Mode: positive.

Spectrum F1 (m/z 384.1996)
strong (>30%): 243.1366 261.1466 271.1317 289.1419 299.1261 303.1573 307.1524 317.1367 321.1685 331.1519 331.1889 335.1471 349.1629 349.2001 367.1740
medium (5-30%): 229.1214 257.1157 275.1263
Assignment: Ion C19H30NO7+, likely [M+NH4]+ of C19H26O7; structure open. Retention time: 7.0 min.
Peaks: 243.1366 = C16H19O2+; 257.1157 = C16H17O3+; 261.1466 = C16H21O3+; 271.1317 = C17H19O3+; 275.1263 = C16H19O4+; 289.1419 = C17H21O4+ loss of C2H9NO3; 299.1261 = C18H19O4+ loss of CH11NO3; 303.1573 = C18H23O4+ loss of CH7NO3; 307.1524 = C17H23O5+ loss of C2H7NO2; 317.1367 = C18H21O5+ loss of CH9NO2; 321.1685 = C18H25O5+ loss of CH5NO2; 331.1519 = C19H23O5+ loss of 2 H2O + NH3; 335.1471 = C18H23O6+ loss of CH7NO; 349.1629 = C19H25O6+ loss of H2O + NH3; 367.1740 = C19H27O7+ loss of NH3

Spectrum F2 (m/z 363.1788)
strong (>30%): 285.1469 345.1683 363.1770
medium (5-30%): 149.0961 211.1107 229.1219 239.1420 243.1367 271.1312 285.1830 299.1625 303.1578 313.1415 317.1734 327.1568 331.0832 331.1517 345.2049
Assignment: Composition C20H27O6+; not identified further. Retention time: 7.2 min.
Peaks: 149.0961 = C10H13O+; 211.1107 = C15H15O+; 229.1219 = C15H17O2+; 239.1420 = C17H19O+; 243.1367 = C16H19O2+; 271.1312 = C17H19O3+ loss of C3H8O3; 285.1469 = C18H21O3+ loss of C2H6O3; 285.1830 = C19H25O2+ loss of CH2O4; 299.1625 = C19H23O3+ loss of CH2O2 + H2O; 303.1578 = C18H23O4+ loss of C2H4O2; 313.1415 = C19H21O4+ loss of CH6O2; 317.1734 = C19H25O4+ loss of CH2O2; 327.1568 = C20H23O4+ loss of 2 H2O; 331.1517 = C19H23O5+ loss of CH4O; 345.1683 = C20H25O5+ loss of H2O; 363.1770 = precursor

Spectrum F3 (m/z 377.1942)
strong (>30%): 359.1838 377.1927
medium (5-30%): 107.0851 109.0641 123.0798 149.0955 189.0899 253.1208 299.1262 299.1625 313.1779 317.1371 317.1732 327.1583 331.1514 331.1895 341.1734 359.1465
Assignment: Composition C21H29O6+; not identified further. Class: Prenol lipids. Retention time: 7.1 min.
Peaks: 107.0851 = C8H11+; 109.0641 = C7H9O+; 123.0798 = C8H11O+; 149.0955 = C10H13O+; 189.0899 = C12H13O2+; 299.1262 = C18H19O4+ loss of C3H10O2; 299.1625 = C19H23O3+ loss of C2H6O3; 313.1779 = C20H25O3+ loss of CH2O2 + H2O; 317.1371 = C18H21O5+ loss of C3H8O; 317.1732 = C19H25O4+ loss of C2H4O2; 327.1583 = C20H23O4+ loss of CH6O2; 331.1895 = C20H27O4+ loss of CH2O2; 341.1734 = C21H25O4+ loss of 2 H2O; 359.1838 = C21H27O5+ loss of H2O; 377.1927 = precursor

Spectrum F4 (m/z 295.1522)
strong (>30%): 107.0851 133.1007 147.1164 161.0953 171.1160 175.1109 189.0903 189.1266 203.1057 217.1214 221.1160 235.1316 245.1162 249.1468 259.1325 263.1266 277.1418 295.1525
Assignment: Ion C16H23O5+, likely [M+H]+ of C16H22O5; structure open. Retention time: 7.2 min.
Peaks: 107.0851 = C8H11+; 133.1007 = C10H13+; 147.1164 = C11H15+; 161.0953 = C11H13O+; 171.1160 = C13H15+; 175.1109 = C12H15O+; 189.0903 = C12H13O2+; 189.1266 = C13H17O+; 203.1057 = C13H15O2+ loss of C3H8O3; 217.1214 = C14H17O2+ loss of C2H6O3; 221.1160 = C13H17O3+ loss of C3H6O2; 235.1316 = C14H19O3+ loss of C2H4O2; 245.1162 = C15H17O3+ loss of CH6O2; 249.1468 = C15H21O3+ loss of CH2O2; 259.1325 = C16H19O3+ loss of 2 H2O; 263.1266 = C15H19O4+ loss of CH4O; 277.1418 = C16H21O4+ loss of H2O; 295.1525 = precursor

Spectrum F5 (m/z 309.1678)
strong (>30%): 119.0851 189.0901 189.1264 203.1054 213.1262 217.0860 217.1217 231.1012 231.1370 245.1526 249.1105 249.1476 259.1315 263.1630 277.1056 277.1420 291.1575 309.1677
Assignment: Composition C17H25O5+; not identified further. Retention time: 7.2 min.
Peaks: 119.0851 = C9H11+; 189.0901 = C12H13O2+; 189.1264 = C13H17O+; 203.1054 = C13H15O2+; 213.1262 = C15H17O+ loss of C2H8O4; 217.1217 = C14H17O2+ loss of C3H8O3; 231.1012 = C14H15O3+ loss of C3H10O2; 231.1370 = C15H19O2+ loss of C2H6O3; 245.1526 = C16H21O2+ loss of CH2O2 + H2O; 249.1105 = C14H17O4+ loss of C3H8O; 249.1476 = C15H21O3+ loss of C2H4O2; 259.1315 = C16H19O3+ loss of CH6O2; 263.1630 = C16H23O3+ loss of CH2O2; 277.1420 = C16H21O4+ loss of CH4O; 291.1575 = C17H23O4+ loss of H2O; 309.1677 = precursor

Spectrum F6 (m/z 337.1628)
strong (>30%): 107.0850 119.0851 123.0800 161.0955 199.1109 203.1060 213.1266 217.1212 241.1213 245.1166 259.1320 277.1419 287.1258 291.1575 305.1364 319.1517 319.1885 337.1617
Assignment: Composition C18H25O6+; not identified further. Retention time: 7.2 min.
Peaks: 107.0850 = C8H11+; 119.0851 = C9H11+; 123.0800 = C8H11O+; 161.0955 = C11H13O+; 199.1109 = C14H15O+; 203.1060 = C13H15O2+; 213.1266 = C15H17O+; 217.1212 = C14H17O2+; 241.1213 = C16H17O2+ loss of C2H8O4; 245.1166 = C15H17O3+ loss of C3H8O3; 259.1320 = C16H19O3+ loss of C2H6O3; 277.1419 = C16H21O4+ loss of C2H4O2; 287.1258 = C17H19O4+ loss of CH6O2; 291.1575 = C17H23O4+ loss of CH2O2; 305.1364 = C17H21O5+ loss of CH4O; 319.1517 = C18H23O5+ loss of H2O; 337.1617 = precursor

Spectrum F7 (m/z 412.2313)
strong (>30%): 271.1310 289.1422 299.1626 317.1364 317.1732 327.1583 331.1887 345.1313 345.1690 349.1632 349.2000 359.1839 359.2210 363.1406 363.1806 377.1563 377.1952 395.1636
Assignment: Ion C21H34NO7+, likely [M+NH4]+ of C21H30O7; structure open. Retention time: 7.3 min.
Peaks: 299.1626 = C19H23O3+; 317.1364 = C18H21O5+ loss of C3H13NO2; 317.1732 = C19H25O4+ loss of C2H9NO3; 327.1583 = C20H23O4+ loss of CH11NO3; 331.1887 = C20H27O4+ loss of CH7NO3; 345.1690 = C20H25O5+ loss of CH9NO2; 349.1632 = C19H25O6+ loss of C2H9NO; 349.2000 = C20H29O5+ loss of CH5NO2; 359.1839 = C21H27O5+ loss of 2 H2O + NH3; 377.1952 = C21H29O6+ loss of H2O + NH3

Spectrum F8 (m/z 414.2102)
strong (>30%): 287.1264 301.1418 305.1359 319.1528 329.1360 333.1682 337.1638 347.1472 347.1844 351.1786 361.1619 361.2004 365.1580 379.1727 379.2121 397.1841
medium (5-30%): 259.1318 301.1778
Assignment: Ion C20H32NO8+, likely [M+NH4]+ of C20H28O8; structure open. Retention time: 7.2 min.
Peaks: 287.1264 = C17H19O4+; 301.1418 = C18H21O4+; 301.1778 = C19H25O3+; 319.1528 = C18H23O5+ loss of C2H9NO3; 329.1360 = C19H21O5+ loss of CH11NO3; 333.1682 = C19H25O5+ loss of CH7NO3; 337.1638 = C18H25O6+ loss of C2H7NO2; 347.1472 = C19H23O6+ loss of CH9NO2; 351.1786 = C19H27O6+ loss of CH5NO2; 361.1619 = C20H25O6+ loss of 2 H2O + NH3; 365.1580 = C19H25O7+ loss of CH7NO; 379.1727 = C20H27O7+ loss of H2O + NH3; 397.1841 = C20H29O8+ loss of NH3

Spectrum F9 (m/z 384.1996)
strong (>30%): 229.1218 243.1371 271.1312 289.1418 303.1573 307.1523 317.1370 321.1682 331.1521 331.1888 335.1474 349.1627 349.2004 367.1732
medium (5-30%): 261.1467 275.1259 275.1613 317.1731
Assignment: Ion C19H30NO7+, likely [M+NH4]+ of C19H26O7; structure open. Retention time: 7.1 min.
Peaks: 243.1371 = C16H19O2+; 261.1467 = C16H21O3+; 271.1312 = C17H19O3+; 275.1259 = C16H19O4+; 289.1418 = C17H21O4+ loss of C2H9NO3; 303.1573 = C18H23O4+ loss of CH7NO3; 307.1523 = C17H23O5+ loss of C2H7NO2; 317.1370 = C18H21O5+ loss of CH9NO2; 321.1682 = C18H25O5+ loss of CH5NO2; 331.1521 = C19H23O5+ loss of 2 H2O + NH3; 335.1474 = C18H23O6+ loss of CH7NO; 349.1627 = C19H25O6+ loss of H2O + NH3; 367.1732 = C19H27O7+ loss of NH3

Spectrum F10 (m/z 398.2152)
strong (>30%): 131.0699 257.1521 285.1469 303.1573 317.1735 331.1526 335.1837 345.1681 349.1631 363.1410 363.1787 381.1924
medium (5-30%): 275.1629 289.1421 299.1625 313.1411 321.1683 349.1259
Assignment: Ion C20H32NO7+, likely [M+NH4]+ of C20H28O7; structure open. Retention time: 7.0 min.
Peaks: 131.0699 = C6H11O3+; 257.1521 = C17H21O2+; 275.1629 = C17H23O3+; 285.1469 = C18H21O3+; 289.1421 = C17H21O4+; 299.1625 = C19H23O3+ loss of CH9NO4; 303.1573 = C18H23O4+ loss of C2H9NO3; 317.1735 = C19H25O4+ loss of CH7NO3; 321.1683 = C18H25O5+ loss of C2H7NO2; 331.1526 = C19H23O5+ loss of CH9NO2; 335.1837 = C19H27O5+ loss of CH5NO2; 345.1681 = C20H25O5+ loss of 2 H2O + NH3; 349.1631 = C19H25O6+ loss of CH7NO; 363.1787 = C20H27O6+ loss of H2O + NH3

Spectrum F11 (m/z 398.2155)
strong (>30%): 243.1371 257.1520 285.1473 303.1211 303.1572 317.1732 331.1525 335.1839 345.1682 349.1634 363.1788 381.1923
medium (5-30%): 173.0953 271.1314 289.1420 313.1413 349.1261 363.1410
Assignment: Ion C20H32NO7+, likely [M+NH4]+ of C20H28O7; structure open. Retention time: 7.2 min.
Peaks: 173.0953 = C12H13O+; 257.1520 = C17H21O2+; 271.1314 = C17H19O3+; 285.1473 = C18H21O3+; 289.1420 = C17H21O4+; 303.1211 = C17H19O5+ loss of C3H13NO2; 303.1572 = C18H23O4+ loss of C2H9NO3; 313.1413 = C19H21O4+ loss of CH11NO3; 317.1732 = C19H25O4+ loss of CH7NO3; 331.1525 = C19H23O5+ loss of CH9NO2; 335.1839 = C19H27O5+ loss of CH5NO2; 345.1682 = C20H25O5+ loss of 2 H2O + NH3; 349.1634 = C19H25O6+ loss of CH7NO; 363.1788 = C20H27O6+ loss of H2O + NH3

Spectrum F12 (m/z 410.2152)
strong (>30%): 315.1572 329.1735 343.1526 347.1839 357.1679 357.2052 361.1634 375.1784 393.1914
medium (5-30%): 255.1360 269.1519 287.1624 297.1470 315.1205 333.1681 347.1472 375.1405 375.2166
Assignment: Ion C21H32NO7+, likely [M+NH4]+ of C21H28O7; structure open. Retention time: 7.0 min.
Peaks: 269.1519 = C18H21O2+; 287.1624 = C18H23O3+; 297.1470 = C19H21O3+; 315.1205 = C18H19O5+ loss of C3H13NO2; 315.1572 = C19H23O4+ loss of C2H9NO3; 329.1735 = C20H25O4+ loss of CH7NO3; 333.1681 = C19H25O5+ loss of C2H7NO2; 343.1526 = C20H23O5+ loss of CH9NO2; 347.1472 = C19H23O6+ loss of C2H9NO; 347.1839 = C20H27O5+ loss of CH5NO2; 357.1679 = C21H25O5+ loss of 2 H2O + NH3; 361.1634 = C20H25O6+ loss of CH7NO; 375.1784 = C21H27O6+ loss of H2O + NH3

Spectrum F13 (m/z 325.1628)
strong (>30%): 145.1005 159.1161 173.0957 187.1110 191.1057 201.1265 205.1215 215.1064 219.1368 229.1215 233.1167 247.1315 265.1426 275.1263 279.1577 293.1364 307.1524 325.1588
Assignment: Not annotated. Retention time: 7.1 min.

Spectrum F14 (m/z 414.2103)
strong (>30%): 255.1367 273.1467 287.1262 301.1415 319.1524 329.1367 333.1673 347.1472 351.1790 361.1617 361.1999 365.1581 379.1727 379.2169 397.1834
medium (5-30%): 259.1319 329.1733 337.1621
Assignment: Ion C20H32NO8+, likely [M+NH4]+ of C20H28O8; structure open. Retention time: 7.0 min.
Peaks: 255.1367 = C17H19O2+; 273.1467 = C17H21O3+; 287.1262 = C17H19O4+; 301.1415 = C18H21O4+; 319.1524 = C18H23O5+ loss of C2H9NO3; 329.1367 = C19H21O5+ loss of CH11NO3; 333.1673 = C19H25O5+ loss of CH7NO3; 337.1621 = C18H25O6+ loss of C2H7NO2; 347.1472 = C19H23O6+ loss of CH9NO2; 351.1790 = C19H27O6+ loss of CH5NO2; 365.1581 = C19H25O7+ loss of CH7NO; 379.1727 = C20H27O7+ loss of H2O + NH3; 397.1834 = C20H29O8+ loss of NH3

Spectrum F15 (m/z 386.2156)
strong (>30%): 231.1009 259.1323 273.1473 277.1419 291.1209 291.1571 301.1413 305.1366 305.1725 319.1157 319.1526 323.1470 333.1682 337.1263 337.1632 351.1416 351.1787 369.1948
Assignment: Ion C19H32NO7+, likely [M+NH4]+ of C19H28O7; structure open. Retention time: 7.0 min.
Peaks: 259.1323 = C16H19O3+; 273.1473 = C17H21O3+; 277.1419 = C16H21O4+; 291.1209 = C16H19O5+ loss of C3H13NO2; 291.1571 = C17H23O4+ loss of C2H9NO3; 301.1413 = C18H21O4+ loss of CH11NO3; 305.1366 = C17H21O5+ loss of C2H11NO2; 305.1725 = C18H25O4+ loss of CH7NO3; 319.1526 = C18H23O5+ loss of CH9NO2; 323.1470 = C17H23O6+ loss of C2H9NO; 333.1682 = C19H25O5+ loss of 2 H2O + NH3; 337.1632 = C18H25O6+ loss of CH7NO; 351.1787 = C19H27O6+ loss of H2O + NH3

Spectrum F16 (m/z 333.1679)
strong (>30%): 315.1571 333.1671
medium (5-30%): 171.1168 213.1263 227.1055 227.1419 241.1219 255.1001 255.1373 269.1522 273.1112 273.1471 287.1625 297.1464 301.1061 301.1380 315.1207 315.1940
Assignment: Composition C19H25O5+; not identified further. Retention time: 7.2 min.
Peaks: 171.1168 = C13H15+; 213.1263 = C15H17O+; 227.1055 = C15H15O2+; 227.1419 = C16H19O+; 241.1219 = C16H17O2+ loss of C3H8O3; 255.1001 = C16H15O3+ loss of C3H10O2; 255.1373 = C17H19O2+ loss of C2H6O3; 269.1522 = C18H21O2+ loss of CH2O2 + H2O; 273.1112 = C16H17O4+ loss of C3H8O; 273.1471 = C17H21O3+ loss of C2H4O2; 287.1625 = C18H23O3+ loss of CH2O2; 297.1464 = C19H21O3+ loss of 2 H2O; 315.1571 = C19H23O4+ loss of H2O; 333.1671 = precursor

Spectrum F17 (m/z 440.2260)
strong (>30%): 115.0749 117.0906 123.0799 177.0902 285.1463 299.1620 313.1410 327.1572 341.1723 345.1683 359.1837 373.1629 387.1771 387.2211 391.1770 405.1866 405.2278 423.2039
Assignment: Ion C22H34NO8+, likely [M+NH4]+ of C22H30O8; structure open. Retention time: 7.2 min.
Peaks: 115.0749 = C6H11O2+; 117.0906 = C6H13O2+; 123.0799 = C8H11O+; 177.0902 = C11H13O2+; 299.1620 = C19H23O3+; 327.1572 = C20H23O4+; 341.1723 = C21H25O4+ loss of CH9NO4; 345.1683 = C20H25O5+ loss of C2H9NO3; 359.1837 = C21H27O5+ loss of CH7NO3; 373.1629 = C21H25O6+ loss of CH9NO2

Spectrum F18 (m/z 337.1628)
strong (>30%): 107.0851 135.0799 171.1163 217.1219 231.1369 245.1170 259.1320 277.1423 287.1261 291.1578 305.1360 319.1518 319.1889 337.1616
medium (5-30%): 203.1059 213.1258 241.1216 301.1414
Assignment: Composition C18H25O6+; not identified further. Retention time: 7.1 min.
Peaks: 107.0851 = C8H11+; 135.0799 = C9H11O+; 171.1163 = C13H15+; 203.1059 = C13H15O2+; 213.1258 = C15H17O+; 217.1219 = C14H17O2+; 231.1369 = C15H19O2+; 241.1216 = C16H17O2+ loss of C2H8O4; 245.1170 = C15H17O3+ loss of C3H8O3; 259.1320 = C16H19O3+ loss of C2H6O3; 277.1423 = C16H21O4+ loss of C2H4O2; 287.1261 = C17H19O4+ loss of CH6O2; 291.1578 = C17H23O4+ loss of CH2O2; 301.1414 = C18H21O4+ loss of 2 H2O; 319.1518 = C18H23O5+ loss of H2O; 337.1616 = precursor

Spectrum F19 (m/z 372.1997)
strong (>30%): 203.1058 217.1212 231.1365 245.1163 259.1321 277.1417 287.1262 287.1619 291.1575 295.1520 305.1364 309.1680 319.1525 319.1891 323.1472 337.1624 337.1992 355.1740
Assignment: Ion C18H30NO7+, likely [M+NH4]+ of C18H26O7; structure open. Class: Prenol lipids. Retention time: 7.1 min.
Peaks: 203.1058 = C13H15O2+; 231.1365 = C15H19O2+; 245.1163 = C15H17O3+; 259.1321 = C16H19O3+; 277.1417 = C16H21O4+ loss of C2H9NO3; 287.1262 = C17H19O4+ loss of CH11NO3; 291.1575 = C17H23O4+ loss of CH7NO3; 295.1520 = C16H23O5+ loss of C2H7NO2; 305.1364 = C17H21O5+ loss of CH9NO2; 309.1680 = C17H25O5+ loss of CH5NO2; 319.1525 = C18H23O5+ loss of 2 H2O + NH3; 323.1472 = C17H23O6+ loss of CH7NO; 337.1624 = C18H25O6+ loss of H2O + NH3; 355.1740 = C18H27O7+ loss of NH3

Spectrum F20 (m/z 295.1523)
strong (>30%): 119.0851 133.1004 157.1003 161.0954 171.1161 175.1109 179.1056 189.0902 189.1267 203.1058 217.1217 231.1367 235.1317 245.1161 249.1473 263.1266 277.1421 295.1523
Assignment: Composition C16H23O5+; not identified further. Retention time: 7.0 min.
Peaks: 119.0851 = C9H11+; 133.1004 = C10H13+; 157.1003 = C12H13+; 161.0954 = C11H13O+; 171.1161 = C13H15+; 175.1109 = C12H15O+; 179.1056 = C11H15O2+; 189.0902 = C12H13O2+; 189.1267 = C13H17O+; 203.1058 = C13H15O2+ loss of C3H8O3; 217.1217 = C14H17O2+ loss of C2H6O3; 231.1367 = C15H19O2+ loss of CH2O2 + H2O; 235.1317 = C14H19O3+ loss of C2H4O2; 245.1161 = C15H17O3+ loss of CH6O2; 249.1473 = C15H21O3+ loss of CH2O2; 263.1266 = C15H19O4+ loss of CH4O; 277.1421 = C16H21O4+ loss of H2O; 295.1523 = precursor

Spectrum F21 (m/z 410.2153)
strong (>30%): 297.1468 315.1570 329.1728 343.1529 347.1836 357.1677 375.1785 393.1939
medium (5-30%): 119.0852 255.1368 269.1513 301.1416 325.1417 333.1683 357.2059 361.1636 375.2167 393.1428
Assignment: Ion C21H32NO7+, likely [M+NH4]+ of C21H28O7; structure open. Retention time: 7.1 min.
Peaks: 119.0852 = C9H11+; 297.1468 = C19H21O3+; 301.1416 = C18H21O4+; 315.1570 = C19H23O4+ loss of C2H9NO3; 325.1417 = C20H21O4+ loss of CH11NO3; 329.1728 = C20H25O4+ loss of CH7NO3; 333.1683 = C19H25O5+ loss of C2H7NO2; 343.1529 = C20H23O5+ loss of CH9NO2; 347.1836 = C20H27O5+ loss of CH5NO2; 357.1677 = C21H25O5+ loss of 2 H2O + NH3; 361.1636 = C20H25O6+ loss of CH7NO; 375.1785 = C21H27O6+ loss of H2O + NH3

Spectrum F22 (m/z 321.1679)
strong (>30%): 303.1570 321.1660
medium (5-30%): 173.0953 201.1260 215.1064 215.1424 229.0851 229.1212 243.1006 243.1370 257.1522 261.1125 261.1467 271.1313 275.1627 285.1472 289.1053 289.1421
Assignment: No confident match or formula. Retention time: 7.3 min.

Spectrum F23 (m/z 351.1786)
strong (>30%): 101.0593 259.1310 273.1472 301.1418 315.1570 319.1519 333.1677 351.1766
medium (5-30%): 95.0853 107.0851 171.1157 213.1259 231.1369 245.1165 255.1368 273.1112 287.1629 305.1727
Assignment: No confident match or formula. Retention time: 7.0 min.

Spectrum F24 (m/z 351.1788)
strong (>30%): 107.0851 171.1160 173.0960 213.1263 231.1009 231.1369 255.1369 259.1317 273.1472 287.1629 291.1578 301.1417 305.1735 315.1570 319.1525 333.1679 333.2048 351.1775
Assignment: Composition C19H27O6+; not identified further. Retention time: 7.2 min.
Peaks: 107.0851 = C8H11+; 171.1160 = C13H15+; 173.0960 = C12H13O+; 213.1263 = C15H17O+; 231.1009 = C14H15O3+; 231.1369 = C15H19O2+; 255.1369 = C17H19O2+ loss of C2H8O4; 259.1317 = C16H19O3+ loss of C3H8O3; 273.1472 = C17H21O3+ loss of C2H6O3; 287.1629 = C18H23O3+ loss of CH2O2 + H2O; 291.1578 = C17H23O4+ loss of C2H4O2; 301.1417 = C18H21O4+ loss of CH6O2; 305.1735 = C18H25O4+ loss of CH2O2; 315.1570 = C19H23O4+ loss of 2 H2O; 319.1525 = C18H23O5+ loss of CH4O; 333.1679 = C19H25O5+ loss of H2O; 351.1775 = precursor

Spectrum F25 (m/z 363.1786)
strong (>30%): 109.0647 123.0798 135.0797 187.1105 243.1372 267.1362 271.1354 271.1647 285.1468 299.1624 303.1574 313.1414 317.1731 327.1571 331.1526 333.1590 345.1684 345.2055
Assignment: Composition C20H27O6+; not identified further. Retention time: 7.1 min.
Peaks: 109.0647 = C7H9O+; 123.0798 = C8H11O+; 135.0797 = C9H11O+; 187.1105 = C13H15O+; 243.1372 = C16H19O2+; 267.1362 = C18H19O2+ loss of C2H8O4; 285.1468 = C18H21O3+ loss of C2H6O3; 299.1624 = C19H23O3+ loss of CH2O2 + H2O; 303.1574 = C18H23O4+ loss of C2H4O2; 313.1414 = C19H21O4+ loss of CH6O2; 317.1731 = C19H25O4+ loss of CH2O2; 327.1571 = C20H23O4+ loss of 2 H2O; 331.1526 = C19H23O5+ loss of CH4O; 345.1684 = C20H25O5+ loss of H2O

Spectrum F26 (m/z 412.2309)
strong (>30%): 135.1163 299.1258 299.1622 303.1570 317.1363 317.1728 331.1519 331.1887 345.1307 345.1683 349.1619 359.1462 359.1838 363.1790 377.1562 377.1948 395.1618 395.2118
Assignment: Ion C21H34NO7+, likely [M+NH4]+ of C21H30O7; structure open. Retention time: 7.1 min.
Peaks: 135.1163 = C10H15+; 299.1258 = C18H19O4+; 299.1622 = C19H23O3+; 303.1570 = C18H23O4+; 317.1363 = C18H21O5+ loss of C3H13NO2; 317.1728 = C19H25O4+ loss of C2H9NO3; 331.1519 = C19H23O5+ loss of C2H11NO2; 331.1887 = C20H27O4+ loss of CH7NO3; 345.1683 = C20H25O5+ loss of CH9NO2; 359.1838 = C21H27O5+ loss of 2 H2O + NH3; 363.1790 = C20H27O6+ loss of CH7NO; 377.1948 = C21H29O6+ loss of H2O + NH3

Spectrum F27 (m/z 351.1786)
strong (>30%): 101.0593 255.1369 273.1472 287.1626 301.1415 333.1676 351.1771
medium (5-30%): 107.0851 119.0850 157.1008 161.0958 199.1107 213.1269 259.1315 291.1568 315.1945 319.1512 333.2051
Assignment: Composition C19H27O6+; not identified further. Retention time: 7.1 min.
Peaks: 101.0593 = C5H9O2+; 107.0851 = C8H11+; 119.0850 = C9H11+; 157.1008 = C12H13+; 161.0958 = C11H13O+; 199.1107 = C14H15O+; 213.1269 = C15H17O+; 255.1369 = C17H19O2+ loss of C2H8O4; 259.1315 = C16H19O3+ loss of C3H8O3; 273.1472 = C17H21O3+ loss of C2H6O3; 287.1626 = C18H23O3+ loss of CH2O2 + H2O; 301.1415 = C18H21O4+ loss of CH6O2; 333.1676 = C19H25O5+ loss of H2O; 351.1771 = precursor

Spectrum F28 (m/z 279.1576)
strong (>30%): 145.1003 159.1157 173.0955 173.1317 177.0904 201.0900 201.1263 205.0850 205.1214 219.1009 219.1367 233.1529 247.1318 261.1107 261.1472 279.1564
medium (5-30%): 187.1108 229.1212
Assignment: Composition C16H23O4+; not identified further. Retention time: 7.0 min.
Peaks: 145.1003 = C11H13+; 159.1157 = C12H15+; 173.0955 = C12H13O+; 173.1317 = C13H17+; 177.0904 = C11H13O2+; 187.1108 = C13H15O+ loss of C3H8O3; 201.0900 = C13H13O2+ loss of C3H10O2; 201.1263 = C14H17O+ loss of C2H6O3; 205.0850 = C12H13O3+ loss of C4H10O; 205.1214 = C13H17O2+ loss of C3H6O2; 219.1009 = C13H15O3+ loss of C3H8O; 219.1367 = C14H19O2+ loss of C2H4O2; 229.1212 = C15H17O2+ loss of CH6O2; 233.1529 = C15H21O2+ loss of CH2O2; 247.1318 = C15H19O3+ loss of CH4O; 261.1472 = C16H21O3+ loss of H2O; 279.1564 = precursor

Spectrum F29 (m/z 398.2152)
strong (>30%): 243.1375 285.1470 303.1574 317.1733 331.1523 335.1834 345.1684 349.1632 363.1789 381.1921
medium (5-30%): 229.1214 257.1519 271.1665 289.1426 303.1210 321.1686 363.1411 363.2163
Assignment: Ion C20H32NO7+, likely [M+NH4]+ of C20H28O7; structure open. Retention time: 7.3 min.
Peaks: 257.1519 = C17H21O2+; 285.1470 = C18H21O3+; 289.1426 = C17H21O4+; 303.1210 = C17H19O5+ loss of C3H13NO2; 303.1574 = C18H23O4+ loss of C2H9NO3; 317.1733 = C19H25O4+ loss of CH7NO3; 321.1686 = C18H25O5+ loss of C2H7NO2; 331.1523 = C19H23O5+ loss of CH9NO2; 335.1834 = C19H27O5+ loss of CH5NO2; 345.1684 = C20H25O5+ loss of 2 H2O + NH3; 349.1632 = C19H25O6+ loss of CH7NO; 363.1789 = C20H27O6+ loss of H2O + NH3

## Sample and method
Source given for the study: environmental samples
Instrument: Q Exactive
Preparation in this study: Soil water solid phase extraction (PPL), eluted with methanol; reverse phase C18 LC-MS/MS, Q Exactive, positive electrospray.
Extract: solid phase extraction (PPL), methanol
Method: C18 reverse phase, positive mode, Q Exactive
Material: soil dissolved organic matter
Data set: Soil DOM
Repository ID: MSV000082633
